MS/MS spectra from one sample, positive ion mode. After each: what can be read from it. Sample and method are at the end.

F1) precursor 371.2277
87.042:5 89.059:100[C4H9O2+] 90.063:7 107.070:6[C4H11O3+] 133.086:77[C6H13O3+] 134.091:6 177.112:29[C8H17O4+] 178.116:4 327.199:7[C14H31O8+ loss of C2H4O] 371.228:17[C16H35O9+ precursor]
Annotation: [M+H]+ of C16H34O9: Octaethylene glycol, OCCOCCOCCOCCOCCOCCOCCOCCO. (p = 0.92). Elutes at 2.4 min.
Candidates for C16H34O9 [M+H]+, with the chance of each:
- Octaethylene glycol, OCCOCCOCCOCCOCCOCCOCCOCCO 0.92
- other 0.08

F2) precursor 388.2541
89.059:91[C4H9O2+] 103.039:7[C4H7O3+] 133.086:100[C6H13O3+] 134.090:8 177.113:47[C8H17O4+] 221.140:9 283.175:9[C12H27O7+] 327.201:7[C14H31O8+ loss of C2H7NO] 371.227:94[C16H35O9+ loss of NH3] 372.231:21
Annotation: [M+NH4]+ of C16H34O9: Octaethylene glycol, OCCOCCOCCOCCOCCOCCOCCOCCO. Class: Organooxygen compounds. (p = 0.90). Elutes at 2.4 min.
Candidates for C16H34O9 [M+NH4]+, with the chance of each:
- Octaethylene glycol, OCCOCCOCCOCCOCCOCCOCCOCCO 0.90
- other 0.10

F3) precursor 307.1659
97.064:18[C6H9O+] 108.044:17[C6H6NO+] 122.059:50[C7H8NO+] 136.077:20 138.093:23 150.054:32[C8H8NO2+] 272.127:31[C16H18NO3+ loss of H2O + NH3] 289.156:100[C16H21N2O3+ loss of H2O] 290.155:31 307.166:31[C16H23N2O4+ precursor]
Annotation: Composition C16H23N2O4+; not identified further. (p = 0.98). Elutes at 2.8 min.

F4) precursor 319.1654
134.060:23[C8H8NO+] 136.075:22[C8H10NO+] 148.076:100[C9H10NO+] 166.087:80[C9H12NO2+] 168.101:42[C9H14NO2+] 194.082:73[C10H12NO3+] 196.097:23[C10H14NO3+] 273.161:30 301.156:34[C17H21N2O3+ loss of H2O] 303.170:33
Annotation: Composition C17H23N2O4+; not identified further. (p = 0.99). Elutes at 2.8 min.

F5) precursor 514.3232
87.043:15[C4H7O2+] 89.060:71[C4H9O2+] 133.087:52 146.092:15 177.113:26[C11H15NO+•] 215.128:100[C11H19O4+] 303.179:17 450.275:14 479.287:47[C23H43O10+ loss of H2O + NH3] 497.292:13[C23H45O11+ loss of NH3]
Annotation: Composition C23H48NO11+; not identified further. (p = 0.95). Elutes at 2.9 min.

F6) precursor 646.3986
89.060:19[C4H9O2+] 133.086:25[C6H13O3+] 215.128:100[C11H19O4+] 216.132:18 347.204:16[C17H31O7+] 391.229:17 611.362:33[C29H55O13+ loss of H2O + NH3] 612.372:10 629.376:17[C29H57O14+ loss of NH3] 646.400:31[C29H60NO14+ precursor]
Annotation: Ion C29H60NO14+, likely [M+NH4]+ of C29H56O14; structure open. (p = 0.92). Elutes at 3.0 min.
Candidates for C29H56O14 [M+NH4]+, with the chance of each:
- O=C(O)CCCCCCCC(=O)OCCOCCOCCOCCOCCOCCOCCOCCOCCOCCO (in silico) 0.18
- other 0.82

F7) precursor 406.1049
78.033:10[C5H4N+] 106.028:75[C6H4NO+] 107.032:4 124.039:100 125.042:6 325.254:5 353.248:5 371.259:8 389.269:7 406.104:17[C16H19F3N3O4S+ precursor]
Annotation: Ion C16H19F3N3O4S+; neutral C16H18F3N3O4S, RDBE 8; structure open. Elutes at 3.2 min.

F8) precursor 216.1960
87.043:4[C4H7O2+] 91.054:7[C7H7+] 109.101:6[C8H13+] 131.977:5 156.173:20 174.185:100[C10H24NO+ loss of C2H2O] 175.188:16 216.194:72[C12H26NO2+ precursor]
Annotation: Ion C12H26NO2+, likely [M+H]+ of C12H25NO2; structure open. (p = 0.97). Elutes at 3.4 min.
Candidates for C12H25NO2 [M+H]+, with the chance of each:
- CCCCCCCCN(CCO)C(C)=O (in silico) 0.20
- other 0.80

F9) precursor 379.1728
79.053:11 93.070:37[C7H9+] 121.101:100[C9H13+] 161.134:12 177.127:13[C12H17O+] 237.149:43[C14H21O3+] 301.162:13 319.152:57 321.168:21 379.174:59[C18H28NaO7+ precursor]
Annotation: Ion C18H28NaO7+, likely [M+Na]+ of C18H28O7; structure open. Class: Carboxylic acids and derivatives. (p = 0.97). Elutes at 3.4 min.

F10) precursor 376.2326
79.054:37[C6H7+] 121.101:59[C9H13+] 133.103:21 135.117:18[C10H15+] 161.134:92 177.129:23 179.143:52[C12H19O+] 195.139:21[C12H19O2+] 237.153:21 239.164:100[C14H23O3+]
Annotation: Ion C18H34NO7+, likely [M+NH4]+ of C18H30O7; structure open. (p = 0.93). Elutes at 3.4 min.

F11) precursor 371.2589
119.085:13[C9H11+] 145.102:42[C11H13+] 147.117:52[C11H15+] 197.132:20[C15H17+] 199.148:14[C15H19+] 307.242:13[C23H31+ loss of CH2O2 + H2O] 325.253:100[C23H33O+ loss of CH2O2] 326.257:22 353.247:30[C24H33O2+ loss of H2O] 371.258:64[C24H35O3+ precursor]
Annotation: Composition C24H35O3+; not identified further. (p = 1.00). Elutes at 3.9 min.
Candidates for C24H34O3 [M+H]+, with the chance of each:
- CC(CCC(=O)O)C1CCC2C3C=CC4C=CCCC4(C)C3CC(=O)C12C (in silico) 0.10
- 3-Oxo-5beta-chola-8(14),11-dien-24-oic Acid, CC(CCC(=O)O)C1CCC2=C3CCC4CC(=O)CCC4(C)C3C=CC21C 0.04
- other 0.86

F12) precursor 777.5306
145.103:8 147.117:16[C11H15+] 213.165:7[C16H21+] 325.253:48[C23H33O+] 326.258:13 353.251:13[C17H37O7+] 371.259:100[C24H35O3+] 372.262:26 389.270:65[C24H37O4+] 390.272:16
Annotation: Composition C48H73O8+; not identified further. Class: Steroids and steroid derivatives. (p = 1.00). Elutes at 3.9 min.

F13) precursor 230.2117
202.217:41[C12H28NO+ loss of CO] 203.218:4 212.201:15[C13H26NO+ loss of H2O] 230.211:100[C13H28NO2+ precursor]
Annotation: Ion C13H28NO2+, likely [M+H]+ of C13H27NO2; structure open. (p = 0.97). Elutes at 3.9 min.

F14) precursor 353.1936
95.085:5[C7H11+] 109.099:5 137.060:3[C8H9O2+] 151.147:4[C11H19+] 233.150:4[C13H22NaO2+] 291.194:5 293.171:24[C15H26NaO4+ loss of C2H4O2] 294.172:4 351.215:8 353.195:100[C17H30NaO6+ precursor]
Annotation: Ion C17H30NaO6+, likely [M+Na]+ of C17H30O6; structure open. (p = 0.95). Elutes at 4.2 min.
Candidates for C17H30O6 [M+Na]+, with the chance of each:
- (3,7-diacetyloxy-2,8-dimethylnonan-5-yl) acetate, CC(=O)OC(CC(OC(C)=O)C(C)C)CC(OC(C)=O)C(C)C 0.11
- 2,2-bis(acetyloxymethyl)nonyl acetate, CCCCCCCC(COC(C)=O)(COC(C)=O)COC(C)=O 0.11
- other 0.78

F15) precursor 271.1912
81.070:32[C6H9+] 93.070:6[C7H9+] 95.086:100[C7H11+] 109.101:38[C8H13+] 151.149:64[C11H19+] 169.159:7[C11H21O+] 254.248:34
Annotation: Ion C15H27O4+, likely [M+H]+ of C15H26O4; structure open. (p = 0.90). Elutes at 4.2 min.
Candidates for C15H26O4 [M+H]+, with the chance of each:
- [(Z)-2-acetyloxyundec-5-enyl] acetate, CCCCCC=CCCC(COC(C)=O)OC(C)=O 0.08
- CC(=O)OCCC1C(C)(C)CCCC1(C)OC(C)=O 0.04
- CCCCCC=CCC(CCOC(C)=O)OC(C)=O (in silico) 0.03
- other 0.85

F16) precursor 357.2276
79.054:32[C6H7+] 81.070:40[C6H9+] 93.070:44[C7H9+] 95.085:63[C7H11+] 107.084:63[C8H11+] 109.103:29 121.102:61[C9H13+] 135.117:43[C10H15+] 177.164:100[C13H21+] 178.168:27
Annotation: Ion C19H33O6+, likely [M+H]+ of C19H32O6; structure open. (p = 0.96). Elutes at 4.3 min.

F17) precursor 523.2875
107.085:7[C8H11+] 119.085:7[C9H11+] 133.099:6 199.172:7 203.177:13 403.246:6 463.265:21[C24H40NaO7+ loss of C2H4O2] 465.249:19 466.249:7 523.288:100
Annotation: Composition C26H44NaO9+; not identified further. (p = 0.91). Elutes at 4.6 min.

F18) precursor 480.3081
133.087:19[C6H13O3+] 163.112:22[C11H15O+] 177.112:21[C8H17O4+] 199.170:44[C12H23O2+] 216.066:16 265.255:18 308.298:21 339.292:100 340.289:29 419.235:31
Annotation: [M+H]+ of LPE 18:1, C23H46NO7P (rule-based lipid annotation). Elutes at 4.8 min.

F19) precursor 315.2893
81.069:63[C6H9+] 93.068:23 95.085:100[C7H11+] 97.100:34 101.058:24 109.101:65[C8H13+] 121.101:39[C9H13+] 123.116:39[C9H15+] 149.130:26 261.258:29[C19H33+ loss of 3 H2O]
Annotation: Ion C19H39O3+, likely [M+H]+ of C19H38O3; structure open. (p = 0.93). Elutes at 5.4 min.

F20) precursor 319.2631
81.069:17[C6H9+] 87.044:23[C4H7O2+] 93.069:15[C7H9+] 95.049:35[C6H7O+] 95.085:11[C7H11+] 109.101:10[C8H13+] 113.059:100[C6H9O2+] 114.063:11 223.169:13[C14H23O2+ loss of C7H12] 319.261:10[C21H35O2+ precursor]
Annotation: Composition C21H35O2+; not identified further. (p = 1.00). Elutes at 5.4 min.

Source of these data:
Organism: Homo sapiens
Mass spectrometer: maXis
Sample metadata: treatment: diet with fewer than 10 types of plants; method: maXis QTOF LC-MS
Study: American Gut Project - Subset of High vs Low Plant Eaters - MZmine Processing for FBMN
